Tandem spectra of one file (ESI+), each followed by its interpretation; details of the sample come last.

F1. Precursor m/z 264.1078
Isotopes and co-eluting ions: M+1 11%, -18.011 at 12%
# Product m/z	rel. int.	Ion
246.0973	1.00	C10H16NO6+
264.1078	0.84	C10H18NO7+ (precursor)
144.0657	0.53	C6H10NO3+
186.0762	0.39	C8H12NO4+
97.0287	0.29	C5H5O2+
98.0603	0.24	C5H8NO+
102.0551	0.22	C4H8NO2+
120.0655	0.22	C4H10NO3+
198.0762	0.18	C9H12NO4+
228.0869	0.14	C10H14NO5+
ID: The ion is C10H18NO7+. Confidence 0.98. Retention 8.4 min. Energy setting: 30.

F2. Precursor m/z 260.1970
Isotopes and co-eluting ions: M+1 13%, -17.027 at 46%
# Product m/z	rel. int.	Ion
260.1971	1.00	C12H26N3O3+ (precursor)
147.1130	0.73	C6H15N2O2+
129.1023	0.58	C6H13N2O+
86.0969	0.48	C5H12N+
84.0813	0.47	C5H10N+
130.0865	0.45	C6H12NO2+
242.1032	0.20
242.1864	0.13	C12H24N3O2+
128.0707	0.12	C6H10NO2+
116.0706	0.09	C5H10NO2+
ID: The ion is C12H26N3O3+. Class: Carboxylic acids and derivatives. Confidence 1.00. Retention 8.4 min. Energy setting: 30.

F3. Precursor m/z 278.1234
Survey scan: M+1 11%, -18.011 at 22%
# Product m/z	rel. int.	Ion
260.1133	1.00	C11H18NO6+
242.1028	0.30	C11H16NO5+
128.0707	0.15	C6H10NO2+
232.1183	0.14	C10H18NO5+
278.1237	0.12	C11H20NO7+ (precursor)
116.0706	0.10	C5H10NO2+
214.1077	0.09	C10H16NO4+
70.0652	0.05	C4H8N+
ID: Likely formula C11H19NO7 ([M+H]+, ion C11H20NO7+). Class: Carboxylic acids and derivatives. Confidence 0.99. Retention 8.4 min. Energy setting: 30.
Structure candidates for C11H19NO7 [M+H]+, most likely first: N-(1-Deoxy-1-fructosyl)proline, O=C(O)C1CCCN1CC1(O)OC(CO)C(O)C1O: 14% | O=C(O)C1CCCN1CC1(O)OCC(O)C(O)C1O: 14% | O=C(OCC1OC(O)C(O)C(O)C1O)C1CCCN1: 4% | O=CC(O)C(O)C(O)C(O)CN1CCCC1C(=O)O (in silico): 4% | other: 64%

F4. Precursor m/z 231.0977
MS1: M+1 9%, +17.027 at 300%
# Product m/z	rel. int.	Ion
120.0656	1.00	C4H10NO3+
116.0707	0.68
84.0449	0.67	C4H6NO+
231.0969	0.54	C9H15N2O5+ (precursor)
196.0608	0.46
213.0870	0.40	C9H13N2O4+
74.0601	0.33	C3H8NO+
102.0551	0.24	C4H8NO2+
171.0767	0.23
88.0398	0.22
ID: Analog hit: Glu-Thr | CC(O)C(N=C(O)C(N)CCC(=O)O)C(=O)O | [M+H]+ | delta -18.0106 | -H2O. Ion formula C9H15N2O5+. The link is tentative. Retention 8.4 min. Energy setting: 30.

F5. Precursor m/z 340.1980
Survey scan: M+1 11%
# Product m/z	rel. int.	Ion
156.0769	1.00	C6H10N3O2+
340.1979	0.44	C15H26N5O4+ (precursor)
110.0713	0.34	C5H8N3+
86.0969	0.17	C5H12N+
227.1143	0.09	C9H15N4O3+
157.1336	0.07	C8H17N2O+
ID: Likely formula C15H25N5O4 ([M+H]+, ion C15H26N5O4+). Class: Polypeptides. Confidence 0.97. Retention 8.4 min. Energy setting: 30.
Structure candidates for C15H25N5O4 [M+H]+, most likely first: CCC(C)C(NC(=O)C(C)N)C(=O)NC(Cc1cnc[nH]1)C(=O)O: 46% | CC(C)CC(NC(=O)C(C)N)C(=O)NC(Cc1cnc[nH]1)C(=O)O: 5% | other: 49%

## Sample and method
Mass spectrometer: Thermo Q Exactive HF hybrid Orbitrap
Sample metadata: run type: pooled QC; chromatography: HILIC; XBridge BEH Amide (100 x 2.1mm,2.5um); material: Feces
Title: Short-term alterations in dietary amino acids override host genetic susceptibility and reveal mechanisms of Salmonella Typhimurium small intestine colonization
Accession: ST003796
